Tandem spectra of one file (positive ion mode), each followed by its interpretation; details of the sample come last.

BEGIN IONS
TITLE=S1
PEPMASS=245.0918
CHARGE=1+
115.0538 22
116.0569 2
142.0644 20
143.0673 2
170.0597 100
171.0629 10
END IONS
Assigned ions: 170.0597 C11H8NO+, 142.0644 C10H8N+, 115.0538 C9H7+. Likely formula C13H12N2O3 ([M+H]+, ion C13H13N2O3+). Estimated probability 1.00. It comes off at 3.3 min.
Chance of each structure for C13H12N2O3 [M+H]+: Indolyl-3-acryloylglycine, O=C(O)CNC(=O)C=Cc1c[nH]c2ccccc12, p=0.30; 2-[3-(1H-indol-2-yl)prop-2-enoylamino]acetic acid, O=C(O)CNC(=O)C=Cc1cc2ccccc2[nH]1, p=0.18; other, p=0.52

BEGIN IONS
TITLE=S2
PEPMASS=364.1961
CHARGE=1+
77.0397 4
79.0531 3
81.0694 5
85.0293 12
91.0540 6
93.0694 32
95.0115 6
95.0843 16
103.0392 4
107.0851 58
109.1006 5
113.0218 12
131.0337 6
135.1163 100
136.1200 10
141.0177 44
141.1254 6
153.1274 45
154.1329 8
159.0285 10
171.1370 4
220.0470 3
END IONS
Peaks explained: 153.1274 C10H17O+, 141.0177 C6H5O4+, 135.1163 C10H15+, 107.0851 C8H11+, 95.0843 C7H11+, 93.0694 C7H9+. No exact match. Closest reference: 2-(hydroxymethyl)-6-[4-(hydroxymethyl)-1-propan-2-ylcyclohex-3-en-1-yl]oxyoxane-3,4,5-triol, CC(C)C1(OC2OC(CO)C(O)C(O)C2O)CC=C(CO)CC1 ([M+NH4]+ 350.2173), shifted by +13.9793 (+O -H2). (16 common, 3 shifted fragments) Formula C16H26O8, [M+NH4]+. The formula is firmer than the structure. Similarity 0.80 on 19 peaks. It comes off at 3.4 min.

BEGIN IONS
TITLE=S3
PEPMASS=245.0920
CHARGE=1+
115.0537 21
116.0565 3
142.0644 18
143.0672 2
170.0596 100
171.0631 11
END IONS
Main product ions: 170.0596 C11H8NO+, 142.0644 C10H8N+, 115.0537 C9H7+. Likely formula C13H12N2O3 ([M+H]+, ion C13H13N2O3+). Likely class: Carboxylic acids and derivatives. Estimated probability 1.00. It comes off at 3.3 min.
Chance of each structure for C13H12N2O3 [M+H]+: Indolyl-3-acryloylglycine, O=C(O)CNC(=O)C=Cc1c[nH]c2ccccc12, p=0.30; 2-[3-(1H-indol-2-yl)prop-2-enoylamino]acetic acid, O=C(O)CNC(=O)C=Cc1cc2ccccc2[nH]1, p=0.18; other, p=0.52

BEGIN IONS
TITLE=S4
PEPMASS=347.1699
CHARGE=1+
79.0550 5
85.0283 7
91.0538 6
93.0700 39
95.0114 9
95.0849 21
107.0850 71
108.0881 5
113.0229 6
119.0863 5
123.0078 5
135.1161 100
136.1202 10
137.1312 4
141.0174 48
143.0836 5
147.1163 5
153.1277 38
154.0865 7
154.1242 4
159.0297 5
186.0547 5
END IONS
Peaks explained: 135.1161 C10H15+, 107.0850 C8H11+. Likely formula C16H26O8 ([M+H]+, ion C16H27O8+). Estimated probability 0.85. It comes off at 3.5 min.

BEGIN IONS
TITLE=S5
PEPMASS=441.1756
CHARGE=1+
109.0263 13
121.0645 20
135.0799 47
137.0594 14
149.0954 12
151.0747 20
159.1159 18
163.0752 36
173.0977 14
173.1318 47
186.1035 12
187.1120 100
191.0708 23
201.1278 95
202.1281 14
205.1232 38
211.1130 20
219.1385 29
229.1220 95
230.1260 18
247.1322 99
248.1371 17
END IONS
Peaks explained: 247.1322 C15H19O3+, 187.1120 C13H15O+. Likely formula C21H28O10 ([M+H]+, ion C21H29O10+). Estimated probability 0.97. It comes off at 3.3 min.

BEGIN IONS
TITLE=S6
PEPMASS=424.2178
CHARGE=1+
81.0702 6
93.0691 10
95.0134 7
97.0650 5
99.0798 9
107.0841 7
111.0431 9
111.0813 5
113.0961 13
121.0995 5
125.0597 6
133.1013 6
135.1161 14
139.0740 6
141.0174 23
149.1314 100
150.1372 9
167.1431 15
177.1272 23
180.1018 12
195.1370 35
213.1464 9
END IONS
Assigned ions: 195.1370 C12H19O2+, 149.1314 C11H17+. Likely formula C18H30O10 ([M+NH4]+, ion C18H34NO10+). Estimated probability 0.97. It comes off at 3.6 min.

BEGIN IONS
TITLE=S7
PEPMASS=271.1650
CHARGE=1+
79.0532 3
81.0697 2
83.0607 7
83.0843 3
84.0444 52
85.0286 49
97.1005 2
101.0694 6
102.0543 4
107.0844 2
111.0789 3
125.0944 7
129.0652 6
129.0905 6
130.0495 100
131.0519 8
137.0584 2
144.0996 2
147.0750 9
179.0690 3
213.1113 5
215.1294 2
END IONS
Fragment formulas: 130.0495 C5H8NO3+, 85.0286 C4H5O2+, 84.0444 C4H6NO+. Likely formula C13H22N2O4 ([M+H]+, ion C13H23N2O4+). Likely class: Carboxylic acids and derivatives. Estimated probability 0.91. It comes off at 3.3 min.

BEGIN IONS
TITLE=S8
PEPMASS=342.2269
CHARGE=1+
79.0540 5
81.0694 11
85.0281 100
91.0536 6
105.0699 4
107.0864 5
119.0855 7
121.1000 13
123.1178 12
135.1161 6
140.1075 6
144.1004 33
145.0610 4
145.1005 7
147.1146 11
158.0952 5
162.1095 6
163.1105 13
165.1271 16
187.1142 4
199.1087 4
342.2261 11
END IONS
Fragments: 165.1271 C11H17O+, 85.0281 C4H5O2+. CAR 11:2;O, C18H31NO5, [M+H]+; acylcarnitine by its class-specific fragments. It comes off at 3.4 min.

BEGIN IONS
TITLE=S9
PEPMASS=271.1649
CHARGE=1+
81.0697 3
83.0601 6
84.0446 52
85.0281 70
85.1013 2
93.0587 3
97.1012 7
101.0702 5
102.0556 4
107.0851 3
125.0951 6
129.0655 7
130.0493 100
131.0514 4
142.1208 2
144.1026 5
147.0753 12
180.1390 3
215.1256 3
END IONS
Likely formula C13H22N2O4 ([M+H]+, ion C13H23N2O4+). Likely class: Carboxylic acids and derivatives. Estimated probability 0.92. It comes off at 3.5 min.

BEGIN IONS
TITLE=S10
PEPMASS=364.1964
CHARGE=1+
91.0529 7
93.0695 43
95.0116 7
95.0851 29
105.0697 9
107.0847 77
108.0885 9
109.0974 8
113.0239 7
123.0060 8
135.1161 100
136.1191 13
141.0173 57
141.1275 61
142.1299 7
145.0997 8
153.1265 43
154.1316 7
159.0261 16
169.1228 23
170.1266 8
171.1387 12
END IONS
Assigned ions: 141.1275 C9H17O+, 135.1161 C10H15+, 107.0847 C8H11+. Likely formula C16H26O8 ([M+NH4]+, ion C16H30NO8+). Estimated probability 0.98. It comes off at 3.5 min.

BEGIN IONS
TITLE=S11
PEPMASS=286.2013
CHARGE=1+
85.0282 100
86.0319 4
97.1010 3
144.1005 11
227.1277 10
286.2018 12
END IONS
Peaks explained: 227.1277 C12H19O4+, 85.0282 C4H5O2+. Composition C15H28NO4+; not identified further. Estimated probability 1.00. It comes off at 3.5 min.

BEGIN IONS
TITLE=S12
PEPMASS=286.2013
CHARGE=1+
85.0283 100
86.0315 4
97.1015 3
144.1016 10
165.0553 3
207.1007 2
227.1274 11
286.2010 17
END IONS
Peaks explained: 227.1274 C12H19O4+, 144.1016 C7H14NO2+, 85.0283 C4H5O2+. Composition C15H28NO4+; not identified further. Estimated probability 1.00. It comes off at 3.5 min.

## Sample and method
Species: Homo sapiens
Instrument: maXis
Material: urine
Treatment: storage in freezer for 3 months
Dataset: Urine Storage Study 5.16.22
